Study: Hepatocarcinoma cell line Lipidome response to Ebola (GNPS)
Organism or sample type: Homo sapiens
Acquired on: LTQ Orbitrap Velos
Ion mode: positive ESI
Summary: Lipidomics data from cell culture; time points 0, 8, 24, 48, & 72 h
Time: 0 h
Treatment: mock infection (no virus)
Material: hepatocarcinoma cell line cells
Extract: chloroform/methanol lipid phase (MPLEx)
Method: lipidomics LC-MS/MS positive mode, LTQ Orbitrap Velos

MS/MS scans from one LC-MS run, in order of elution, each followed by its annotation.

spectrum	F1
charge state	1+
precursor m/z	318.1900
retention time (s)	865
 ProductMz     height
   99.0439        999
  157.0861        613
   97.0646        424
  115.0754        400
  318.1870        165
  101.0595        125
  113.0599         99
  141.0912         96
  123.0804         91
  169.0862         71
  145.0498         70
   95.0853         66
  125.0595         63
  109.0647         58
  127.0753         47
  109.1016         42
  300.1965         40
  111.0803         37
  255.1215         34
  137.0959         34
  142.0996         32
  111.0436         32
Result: Likely formula C15H24O6 ([M+NH4]+, ion C15H28NO6+). Estimated probability 0.93.

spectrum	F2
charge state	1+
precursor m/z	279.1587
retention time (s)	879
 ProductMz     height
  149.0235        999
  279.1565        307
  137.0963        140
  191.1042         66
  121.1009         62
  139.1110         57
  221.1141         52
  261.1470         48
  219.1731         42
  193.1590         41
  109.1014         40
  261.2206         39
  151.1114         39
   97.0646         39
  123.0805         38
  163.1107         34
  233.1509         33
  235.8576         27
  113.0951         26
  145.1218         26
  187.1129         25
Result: Likely formula C16H22O4 ([M+H]+, ion C16H23O4+). Class: Benzene and substituted derivatives. Estimated probability 0.97.
Ranked candidates for C16H22O4 [M+H]+: Dibutyl phthalate, CCCCOC(=O)c1ccccc1C(=O)OCCCC, p=0.30; Diisobutyl phthalate, CC(C)COC(=O)c1ccccc1C(=O)OCC(C)C, p=0.07; MEHP, CCCCC(CC)COC(=O)c1ccccc1C(=O)O, p=0.06; Octyl hydrogen phthalate, CCCCCCCCOC(=O)c1ccccc1C(=O)O, p=0.05; not listed, p=0.52

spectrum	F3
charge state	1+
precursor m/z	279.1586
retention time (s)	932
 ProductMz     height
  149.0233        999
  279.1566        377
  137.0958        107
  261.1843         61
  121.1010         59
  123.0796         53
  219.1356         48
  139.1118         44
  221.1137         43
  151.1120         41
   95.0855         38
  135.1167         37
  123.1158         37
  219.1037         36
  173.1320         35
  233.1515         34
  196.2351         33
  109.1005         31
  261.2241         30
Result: Likely formula C16H22O4 ([M+H]+, ion C16H23O4+). Class: Benzene and substituted derivatives. Estimated probability 0.97.
Ranked candidates for C16H22O4 [M+H]+: Dibutyl phthalate, CCCCOC(=O)c1ccccc1C(=O)OCCCC, p=0.30; Diisobutyl phthalate, CC(C)COC(=O)c1ccccc1C(=O)OCC(C)C, p=0.07; MEHP, CCCCC(CC)COC(=O)c1ccccc1C(=O)O, p=0.06; Octyl hydrogen phthalate, CCCCCCCCOC(=O)c1ccccc1C(=O)O, p=0.05; not listed, p=0.52

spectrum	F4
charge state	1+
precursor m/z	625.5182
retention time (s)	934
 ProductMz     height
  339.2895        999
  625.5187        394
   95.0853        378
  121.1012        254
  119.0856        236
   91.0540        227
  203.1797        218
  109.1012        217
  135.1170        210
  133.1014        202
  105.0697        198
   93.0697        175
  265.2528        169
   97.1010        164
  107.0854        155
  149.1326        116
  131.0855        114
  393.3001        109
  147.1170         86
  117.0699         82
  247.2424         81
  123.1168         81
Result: Peaks explained: 339.2895 C21H39O3+, 121.1012 C9H13+, 119.0856 C9H11+, 95.0853 C7H11+. Likely formula C41H70O5 ([M+H-H2O]+, ion C41H69O4+). Class: Glycerolipids. Estimated probability 0.98.

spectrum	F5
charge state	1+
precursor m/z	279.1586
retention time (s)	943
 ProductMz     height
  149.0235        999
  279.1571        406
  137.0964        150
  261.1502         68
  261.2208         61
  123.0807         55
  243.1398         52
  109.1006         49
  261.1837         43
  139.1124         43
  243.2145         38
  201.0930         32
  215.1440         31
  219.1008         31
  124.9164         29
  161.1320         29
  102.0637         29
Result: Likely formula C16H22O4 ([M+H]+, ion C16H23O4+). Class: Benzene and substituted derivatives. Estimated probability 0.97.
Ranked candidates for C16H22O4 [M+H]+: Dibutyl phthalate, CCCCOC(=O)c1ccccc1C(=O)OCCCC, p=0.30; Diisobutyl phthalate, CC(C)COC(=O)c1ccccc1C(=O)OCC(C)C, p=0.07; MEHP, CCCCC(CC)COC(=O)c1ccccc1C(=O)O, p=0.06; Octyl hydrogen phthalate, CCCCCCCCOC(=O)c1ccccc1C(=O)O, p=0.05; not listed, p=0.52

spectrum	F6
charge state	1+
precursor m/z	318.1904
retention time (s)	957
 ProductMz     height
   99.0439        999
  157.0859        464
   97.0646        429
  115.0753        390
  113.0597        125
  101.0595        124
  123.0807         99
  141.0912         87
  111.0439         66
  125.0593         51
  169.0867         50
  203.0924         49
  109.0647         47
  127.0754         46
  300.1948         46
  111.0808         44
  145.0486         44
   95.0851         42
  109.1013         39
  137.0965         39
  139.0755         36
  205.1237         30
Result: Likely formula C15H24O6 ([M+NH4]+, ion C15H28NO6+). Estimated probability 0.93.

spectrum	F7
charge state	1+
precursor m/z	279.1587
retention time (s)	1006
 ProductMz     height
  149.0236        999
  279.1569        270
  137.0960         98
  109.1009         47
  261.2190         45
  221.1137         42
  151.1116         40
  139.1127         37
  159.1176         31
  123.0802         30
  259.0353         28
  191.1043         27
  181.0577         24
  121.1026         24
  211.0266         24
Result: Assigned ions: 151.1116 C10H15O+, 149.0236 C8H5O3+, 137.0960 C9H13O+, 109.1009 C8H13+. Likely formula C16H22O4 ([M+H]+, ion C16H23O4+). Class: Benzene and substituted derivatives. Estimated probability 0.98.
Ranked candidates for C16H22O4 [M+H]+: Dibutyl phthalate, CCCCOC(=O)c1ccccc1C(=O)OCCCC, p=0.30; Diisobutyl phthalate, CC(C)COC(=O)c1ccccc1C(=O)OCC(C)C, p=0.07; MEHP, CCCCC(CC)COC(=O)c1ccccc1C(=O)O, p=0.06; Octyl hydrogen phthalate, CCCCCCCCOC(=O)c1ccccc1C(=O)O, p=0.05; not listed, p=0.52

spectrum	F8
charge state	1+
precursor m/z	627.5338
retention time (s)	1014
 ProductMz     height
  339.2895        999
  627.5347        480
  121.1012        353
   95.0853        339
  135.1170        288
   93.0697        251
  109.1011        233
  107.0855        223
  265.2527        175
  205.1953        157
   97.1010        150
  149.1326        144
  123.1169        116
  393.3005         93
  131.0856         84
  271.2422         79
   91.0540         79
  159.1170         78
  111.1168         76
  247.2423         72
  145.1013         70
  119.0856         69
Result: Likely formula C41H72O5 ([M+H-H2O]+, ion C41H71O4+). Class: Glycerolipids. Estimated probability 0.95.

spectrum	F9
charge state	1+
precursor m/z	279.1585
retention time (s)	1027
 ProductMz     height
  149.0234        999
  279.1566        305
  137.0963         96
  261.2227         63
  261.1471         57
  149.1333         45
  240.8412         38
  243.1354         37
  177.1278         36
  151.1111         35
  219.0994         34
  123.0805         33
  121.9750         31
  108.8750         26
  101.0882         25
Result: Likely formula C16H22O4 ([M+H]+, ion C16H23O4+). Class: Benzene and substituted derivatives. Estimated probability 0.91.
Ranked candidates for C16H22O4 [M+H]+: Dibutyl phthalate, CCCCOC(=O)c1ccccc1C(=O)OCCCC, p=0.14; Diisobutyl phthalate, CC(C)COC(=O)c1ccccc1C(=O)OCC(C)C, p=0.07; Octyl hydrogen phthalate, CCCCCCCCOC(=O)c1ccccc1C(=O)O, p=0.05; not listed, p=0.74

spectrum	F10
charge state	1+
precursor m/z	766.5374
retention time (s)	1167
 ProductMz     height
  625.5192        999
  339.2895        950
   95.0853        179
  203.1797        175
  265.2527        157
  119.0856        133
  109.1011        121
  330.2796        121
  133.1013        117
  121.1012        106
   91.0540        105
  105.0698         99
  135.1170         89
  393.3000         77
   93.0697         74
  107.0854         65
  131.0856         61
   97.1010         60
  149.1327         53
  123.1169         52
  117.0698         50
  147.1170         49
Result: Fragment formulas: 625.5192 C41H69O4+, 339.2895 C21H39O3+. Level 3: PE 38:5 | C43H76NO8P | [M+H]+. Only the total of carbons and double bonds is known.

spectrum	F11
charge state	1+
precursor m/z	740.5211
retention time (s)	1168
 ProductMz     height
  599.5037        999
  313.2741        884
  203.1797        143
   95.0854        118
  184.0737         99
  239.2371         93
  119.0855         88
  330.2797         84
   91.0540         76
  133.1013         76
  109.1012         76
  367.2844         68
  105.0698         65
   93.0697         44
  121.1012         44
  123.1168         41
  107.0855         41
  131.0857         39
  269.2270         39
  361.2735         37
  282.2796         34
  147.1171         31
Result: Ion formula C41H75NO8P+; adduct and structure open. Class: Glycerophospholipids. Estimated probability 1.00.

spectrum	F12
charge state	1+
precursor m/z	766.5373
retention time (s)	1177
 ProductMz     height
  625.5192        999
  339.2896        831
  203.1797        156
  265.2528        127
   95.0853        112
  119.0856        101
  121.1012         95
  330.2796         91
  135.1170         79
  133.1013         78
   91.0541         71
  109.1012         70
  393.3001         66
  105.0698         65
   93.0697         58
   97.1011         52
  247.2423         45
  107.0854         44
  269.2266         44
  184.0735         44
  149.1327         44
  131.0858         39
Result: phosphatidylethanolamine; PE 38:5; C43H76NO8P; [M+H]+.

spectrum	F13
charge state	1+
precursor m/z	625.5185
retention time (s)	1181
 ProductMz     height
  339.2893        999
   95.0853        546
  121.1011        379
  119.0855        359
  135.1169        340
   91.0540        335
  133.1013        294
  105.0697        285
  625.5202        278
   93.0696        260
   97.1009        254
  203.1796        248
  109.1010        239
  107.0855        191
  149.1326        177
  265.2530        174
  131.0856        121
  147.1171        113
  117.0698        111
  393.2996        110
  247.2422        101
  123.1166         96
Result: Peaks explained: 339.2893 C21H39O3+, 121.1011 C9H13+, 95.0853 C7H11+. Ion formula C41H69O4+; adduct and structure open. Class: Glycerolipids. Estimated probability 0.98.

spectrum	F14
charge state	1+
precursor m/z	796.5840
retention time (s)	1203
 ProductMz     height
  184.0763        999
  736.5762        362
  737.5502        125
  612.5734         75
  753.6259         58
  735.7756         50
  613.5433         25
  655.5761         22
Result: Likely formula C45H82NO8P ([M+H]+, ion C45H83NO8P+). Class: Glycerophospholipids. Estimated probability 0.90.

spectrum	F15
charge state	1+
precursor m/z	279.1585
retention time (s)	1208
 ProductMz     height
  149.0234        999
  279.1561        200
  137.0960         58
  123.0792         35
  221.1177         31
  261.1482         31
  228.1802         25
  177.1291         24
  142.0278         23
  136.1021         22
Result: Assigned ions: 149.0234 C8H5O3+, 137.0960 C9H13O+. Likely formula C16H22O4 ([M+H]+, ion C16H23O4+). Class: Benzene and substituted derivatives. Estimated probability 0.97.
Ranked candidates for C16H22O4 [M+H]+: Dibutyl phthalate, CCCCOC(=O)c1ccccc1C(=O)OCCCC, p=0.30; Diisobutyl phthalate, CC(C)COC(=O)c1ccccc1C(=O)OCC(C)C, p=0.07; Octyl hydrogen phthalate, CCCCCCCCOC(=O)c1ccccc1C(=O)O, p=0.05; not listed, p=0.58

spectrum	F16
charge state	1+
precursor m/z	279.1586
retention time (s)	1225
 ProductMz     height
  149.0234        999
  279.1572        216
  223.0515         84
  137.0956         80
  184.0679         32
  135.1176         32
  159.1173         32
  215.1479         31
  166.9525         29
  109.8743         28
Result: Assigned ions: 149.0234 C8H5O3+, 137.0956 C9H13O+. Likely formula C16H22O4 ([M+H]+, ion C16H23O4+). Class: Benzene and substituted derivatives. Estimated probability 0.97.
Ranked candidates for C16H22O4 [M+H]+: Dibutyl phthalate, CCCCOC(=O)c1ccccc1C(=O)OCCCC, p=0.30; Diisobutyl phthalate, CC(C)COC(=O)c1ccccc1C(=O)OCC(C)C, p=0.06; Octyl hydrogen phthalate, CCCCCCCCOC(=O)c1ccccc1C(=O)O, p=0.06; not listed, p=0.58

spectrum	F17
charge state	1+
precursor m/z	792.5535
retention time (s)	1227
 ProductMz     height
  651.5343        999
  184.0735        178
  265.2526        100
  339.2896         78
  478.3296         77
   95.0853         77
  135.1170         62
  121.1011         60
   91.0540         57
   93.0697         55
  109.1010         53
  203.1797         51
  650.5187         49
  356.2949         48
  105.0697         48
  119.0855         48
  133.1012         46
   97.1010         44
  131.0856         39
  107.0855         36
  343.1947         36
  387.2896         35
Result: Ion formula C45H79NO8P+; adduct and structure open. Class: Glycerophospholipids. Estimated probability 1.00.

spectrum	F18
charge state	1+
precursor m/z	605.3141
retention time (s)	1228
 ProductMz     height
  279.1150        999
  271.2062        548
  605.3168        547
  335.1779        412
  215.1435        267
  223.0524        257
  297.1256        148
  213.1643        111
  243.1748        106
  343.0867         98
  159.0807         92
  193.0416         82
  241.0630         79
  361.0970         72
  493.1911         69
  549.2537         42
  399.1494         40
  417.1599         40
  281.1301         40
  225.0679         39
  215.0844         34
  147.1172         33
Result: Fragment formulas: 335.1779 C19H28O3P+, 279.1150 C15H20O3P+, 271.2062 C19H27O+. Putatively Bis (2,4-di-tert-butylphenyl) pentaerythritol diphosphite (C33H50O6P2, [M+H]+): CC(C)(C)c1ccc(OP2OCC3(CO2)COP(Oc2ccc(C(C)(C)C)cc2C(C)(C)C)OC3)c(C(C)(C)C)c1 A positional isomer or stereoisomer could give the same spectrum.

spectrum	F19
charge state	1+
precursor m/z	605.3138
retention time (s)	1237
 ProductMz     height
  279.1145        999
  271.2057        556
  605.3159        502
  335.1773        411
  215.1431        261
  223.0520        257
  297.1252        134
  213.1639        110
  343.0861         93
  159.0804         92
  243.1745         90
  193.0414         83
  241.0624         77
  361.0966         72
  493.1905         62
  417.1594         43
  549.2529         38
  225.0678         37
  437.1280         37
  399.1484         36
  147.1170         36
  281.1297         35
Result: C33H50O6P2, seen as [M+H]+. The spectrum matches Bis (2,4-di-tert-butylphenyl) pentaerythritol diphosphite, CC(C)(C)c1ccc(OP2OCC3(CO2)COP(Oc2ccc(C(C)(C)C)cc2C(C)(C)C)OC3)c(C(C)(C)C)c1 (MSI level 2).

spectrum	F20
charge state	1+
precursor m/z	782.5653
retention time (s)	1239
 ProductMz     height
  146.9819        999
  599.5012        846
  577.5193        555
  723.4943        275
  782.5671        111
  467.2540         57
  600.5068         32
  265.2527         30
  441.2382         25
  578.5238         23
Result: [M+Na]+ of PC 34:1, C42H82NO8P. Estimated probability 0.97.
